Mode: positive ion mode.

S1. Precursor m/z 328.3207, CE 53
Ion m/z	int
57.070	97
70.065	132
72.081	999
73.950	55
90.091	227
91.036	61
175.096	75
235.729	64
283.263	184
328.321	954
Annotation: C20H42NO2+; most likely C20H41NO2 as [M+H]+. No structure assigned. Class: Fatty Acyls. Confidence 0.97. It comes off at 1594 s.
Structure candidates for C20H41NO2 [M+H]+, most likely first: 2-(dimethylamino)ethyl hexadecanoate, CCCCCCCCCCCCCCCC(=O)OCCN(C)C (16%); 1-(dimethylamino)ethyl hexadecanoate, CCCCCCCCCCCCCCCC(=O)OC(C)N(C)C (9%); none of these (75%)
Peak assignments: 57.070 C4H9+; 70.065 C4H8N+; 72.081 C4H10N+; 90.091 C4H12NO+; 283.263 C18H35O2+; 328.321 C20H42NO2+ (precursor)

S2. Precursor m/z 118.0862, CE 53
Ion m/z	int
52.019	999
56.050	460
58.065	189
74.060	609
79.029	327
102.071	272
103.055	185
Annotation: Ion formula C5H12NO2+; adduct and structure open. Confidence 0.99. It comes off at 1588 s.
Peak assignments: 52.019 C3H2N+; 56.050 C3H6N+; 58.065 C3H8N+; 74.060 C3H8NO+

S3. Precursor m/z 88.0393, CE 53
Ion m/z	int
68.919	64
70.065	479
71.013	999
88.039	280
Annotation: Ion formula C3H6NO2+; adduct and structure open. Confidence 1.00. It comes off at 1597 s.
Peak assignments: 71.013 C3H3O2+; 88.039 C3H6NO2+ (precursor)

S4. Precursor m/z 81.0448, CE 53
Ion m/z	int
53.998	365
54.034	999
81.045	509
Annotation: C4H5N2+; most likely C4H4N2 as [M+H]+. No structure assigned. Confidence 0.90. It comes off at 1606 s.
Structure candidates for C4H4N2 [M+H]+, most likely first: Pyrimidine, c1cncnc1 (30%); Pyrazine, c1cnccn1 (17%); Succinonitrile, N#CCCC#N (9%); Pyridazine, c1ccnnc1 (8%); cyclobut-3-ene-1,2-diimine, N=c1ccc1=N (6%); none of these (30%)
Peak assignments: 54.034 C3H4N+; 81.045 C4H5N2+ (precursor)

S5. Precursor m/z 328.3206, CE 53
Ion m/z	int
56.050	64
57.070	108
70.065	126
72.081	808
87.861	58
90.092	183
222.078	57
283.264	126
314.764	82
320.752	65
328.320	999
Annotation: C20H42NO2+; most likely C20H41NO2 as [M+H]+. No structure assigned. Class: Fatty Acyls. Confidence 0.96. It comes off at 1571 s.
Structure candidates for C20H41NO2 [M+H]+, most likely first: 2-(dimethylamino)ethyl hexadecanoate, CCCCCCCCCCCCCCCC(=O)OCCN(C)C (16%); 1-(dimethylamino)ethyl hexadecanoate, CCCCCCCCCCCCCCCC(=O)OC(C)N(C)C (9%); none of these (75%)
Peak assignments: 56.050 C3H6N+; 57.070 C4H9+; 70.065 C4H8N+; 72.081 C4H10N+; 90.092 C4H12NO+; 283.264 C18H35O2+; 328.320 C20H42NO2+ (precursor)

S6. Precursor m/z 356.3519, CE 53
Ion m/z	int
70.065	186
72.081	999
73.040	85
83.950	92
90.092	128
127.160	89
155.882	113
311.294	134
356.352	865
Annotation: C22H46NO2+; most likely C22H45NO2 as [M+H]+. No structure assigned. Class: Fatty Acyls. Confidence 0.96. It comes off at 1597 s.
Structure candidates for C22H45NO2 [M+H]+, most likely first: 2-(dimethylamino)ethyl octadecanoate, CCCCCCCCCCCCCCCCCC(=O)OCCN(C)C (28%); 1-(dimethylamino)ethyl octadecanoate, CCCCCCCCCCCCCCCCCC(=O)OC(C)N(C)C (4%); none of these (68%)
Peak assignments: 70.065 C4H8N+; 72.081 C4H10N+; 90.092 C4H12NO+; 311.294 C20H39O2+; 356.352 C22H46NO2+ (precursor)

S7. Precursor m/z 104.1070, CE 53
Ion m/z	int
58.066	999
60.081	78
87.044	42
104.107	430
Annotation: Ion formula C5H14NO+; adduct and structure open. Class: Organonitrogen compounds. Confidence 1.00. It comes off at 1582 s.
Peak assignments: 58.066 C3H8N+; 60.081 C3H10N+; 104.107 C5H14NO+ (precursor)

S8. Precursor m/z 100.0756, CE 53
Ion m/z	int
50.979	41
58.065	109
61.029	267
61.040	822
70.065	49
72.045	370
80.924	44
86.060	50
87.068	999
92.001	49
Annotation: Ion formula C5H10NO+; adduct and structure open. Confidence 0.90. It comes off at 1568 s.
Peak assignments: 58.065 C3H8N+; 70.065 C4H8N+; 72.045 C3H6NO+; 86.060 C4H8NO+

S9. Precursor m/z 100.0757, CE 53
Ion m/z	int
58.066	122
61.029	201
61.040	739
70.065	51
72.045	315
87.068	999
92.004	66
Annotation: Ion formula C5H10NO+; adduct and structure open. Confidence 0.90. It comes off at 1591 s.
Peak assignments: 58.066 C3H8N+; 70.065 C4H8N+; 72.045 C3H6NO+

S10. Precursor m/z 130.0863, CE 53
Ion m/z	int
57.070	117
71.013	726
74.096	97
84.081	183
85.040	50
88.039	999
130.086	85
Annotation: C6H12NO2+; most likely C6H11NO2 as [M+H]+. No structure assigned. Confidence 0.95. It comes off at 1590 s.
Structure candidates for C6H11NO2 [M+H]+, most likely first: CC(C)NC(=O)C=CO (in silico) (9%); 3-propoxyprop-2-enamide, CCCOC=CC(N)=O (3%); 3-hydroxy-N-propylprop-2-enamide, CCCNC(=O)C=CO (3%); none of these (85%)
Peak assignments: 57.070 C4H9+; 71.013 C3H3O2+; 74.096 C4H12N+; 84.081 C5H10N+; 88.039 C3H6NO2+; 130.086 C6H12NO2+ (precursor)

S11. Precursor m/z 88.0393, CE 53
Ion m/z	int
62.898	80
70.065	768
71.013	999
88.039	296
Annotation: Ion formula C3H6NO2+; adduct and structure open. Confidence 1.00. It comes off at 1575 s.
Peak assignments: 71.013 C3H3O2+; 88.039 C3H6NO2+ (precursor)

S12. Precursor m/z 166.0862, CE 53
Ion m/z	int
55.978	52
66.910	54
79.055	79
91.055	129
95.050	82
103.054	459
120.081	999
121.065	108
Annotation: Neutral formula C9H11NO2 ([M+H]+); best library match Phenylalanine, SMILES c1cccc(CC(N)C(=O)O)c1. Compound class: Carboxylic acids and derivatives. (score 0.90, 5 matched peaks). It comes off at 1600 s.
Peak assignments: 79.055 C6H7+ from *c1ccccc1; 91.055 C7H7+ benzyl/tropylium; 95.050 C6H7O+; 103.054 C8H7+; 120.081 C8H10N+ phenylalanine immonium

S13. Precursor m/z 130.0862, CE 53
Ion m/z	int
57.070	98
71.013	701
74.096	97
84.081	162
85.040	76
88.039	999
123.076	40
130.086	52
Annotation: C6H12NO2+; most likely C6H11NO2 as [M+H]+. No structure assigned. Confidence 0.95. It comes off at 1568 s.
Structure candidates for C6H11NO2 [M+H]+, most likely first: CC(C)NC(=O)C=CO (in silico) (9%); 3-propoxyprop-2-enamide, CCCOC=CC(N)=O (3%); 3-hydroxy-N-propylprop-2-enamide, CCCNC(=O)C=CO (3%); none of these (85%)
Peak assignments: 57.070 C4H9+; 71.013 C3H3O2+; 74.096 C4H12N+; 84.081 C5H10N+; 88.039 C3H6NO2+; 130.086 C6H12NO2+ (precursor)

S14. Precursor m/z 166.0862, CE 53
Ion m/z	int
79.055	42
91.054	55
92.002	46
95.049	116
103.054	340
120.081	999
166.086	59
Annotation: Putatively Phenylalanine (C9H11NO2, [M+H]+): C(N)(Cc1ccccc1)C(=O)O. (Organic acids and derivatives > Carboxylic acids and derivatives). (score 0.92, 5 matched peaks). It comes off at 1578 s.
Peak assignments: 79.055 C6H7+ from *c1ccccc1; 91.054 C7H7+ benzyl/tropylium; 95.049 C6H7O+; 103.054 C8H7+; 120.081 C8H10N+ phenylalanine immonium; 166.086 C9H12NO2+ (precursor)

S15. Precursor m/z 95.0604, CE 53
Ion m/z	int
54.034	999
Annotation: Ion formula C5H7N2+; adduct and structure open. Confidence 1.00. It comes off at 1584 s.
Peak assignments: 54.034 C3H4N+

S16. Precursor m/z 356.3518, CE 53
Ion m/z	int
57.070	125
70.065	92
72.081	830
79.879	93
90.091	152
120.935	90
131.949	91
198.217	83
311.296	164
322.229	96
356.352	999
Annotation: C22H46NO2+; most likely C22H45NO2 as [M+H]+. No structure assigned. Class: Fatty Acyls. Confidence 0.97. It comes off at 1575 s.
Structure candidates for C22H45NO2 [M+H]+, most likely first: 2-(dimethylamino)ethyl octadecanoate, CCCCCCCCCCCCCCCCCC(=O)OCCN(C)C (28%); 1-(dimethylamino)ethyl octadecanoate, CCCCCCCCCCCCCCCCCC(=O)OC(C)N(C)C (4%); none of these (68%)
Peak assignments: 57.070 C4H9+; 70.065 C4H8N+; 72.081 C4H10N+; 90.091 C4H12NO+; 311.296 C20H39O2+; 356.352 C22H46NO2+ (precursor)

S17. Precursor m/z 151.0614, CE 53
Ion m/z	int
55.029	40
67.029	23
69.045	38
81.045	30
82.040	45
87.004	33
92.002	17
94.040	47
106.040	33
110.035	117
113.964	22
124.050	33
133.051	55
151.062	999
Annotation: Ion formula C6H7N4O+; adduct and structure open. Class: Imidazopyrimidines. Confidence 1.00. It comes off at 1574 s.
Peak assignments: 55.029 C2H3N2+; 67.029 C3H3N2+; 69.045 C3H5N2+; 81.045 C4H5N2+; 82.040 C3H4N3+; 94.040 C4H4N3+; 106.040 C5H4N3+; 110.035 C4H4N3O+; 124.050 C5H6N3O+; 133.051 C6H5N4+; 151.062 C6H7N4O+ (precursor)

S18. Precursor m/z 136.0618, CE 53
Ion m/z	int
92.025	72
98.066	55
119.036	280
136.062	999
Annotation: Ion formula C5H6N5+; adduct and structure open. Confidence 1.00. It comes off at 1604 s.
Peak assignments: 92.025 C4H2N3+; 119.036 C5H3N4+; 136.062 C5H6N5+ (precursor)

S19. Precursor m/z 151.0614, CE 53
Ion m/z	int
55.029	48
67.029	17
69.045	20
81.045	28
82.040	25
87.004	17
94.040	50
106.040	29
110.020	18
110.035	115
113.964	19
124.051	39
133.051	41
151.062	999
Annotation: Ion formula C6H7N4O+; adduct and structure open. Class: Imidazopyrimidines. Confidence 1.00. It comes off at 1597 s.
Peak assignments: 55.029 C2H3N2+; 67.029 C3H3N2+; 69.045 C3H5N2+; 81.045 C4H5N2+; 82.040 C3H4N3+; 94.040 C4H4N3+; 106.040 C5H4N3+; 110.035 C4H4N3O+; 124.051 C5H6N3O+; 133.051 C6H5N4+; 151.062 C6H7N4O+ (precursor)

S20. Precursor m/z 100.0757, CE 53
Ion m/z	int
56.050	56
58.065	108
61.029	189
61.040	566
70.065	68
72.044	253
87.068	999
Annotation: Ion formula C5H10NO+; adduct and structure open. Confidence 0.90. It comes off at 1601 s.
Peak assignments: 56.050 C3H6N+; 58.065 C3H8N+; 70.065 C4H8N+; 72.044 C3H6NO+

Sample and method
MS platform: Thermo Q Exactive Orbitrap
Run details: run type: pooled QC; treatment group: Quality Control; material: Duodenum; sample source: Quality Control; chromatography: HILIC; Merck SeQuant ZIC-HILIC (150 x 2.1 mm, 5 µm)
Data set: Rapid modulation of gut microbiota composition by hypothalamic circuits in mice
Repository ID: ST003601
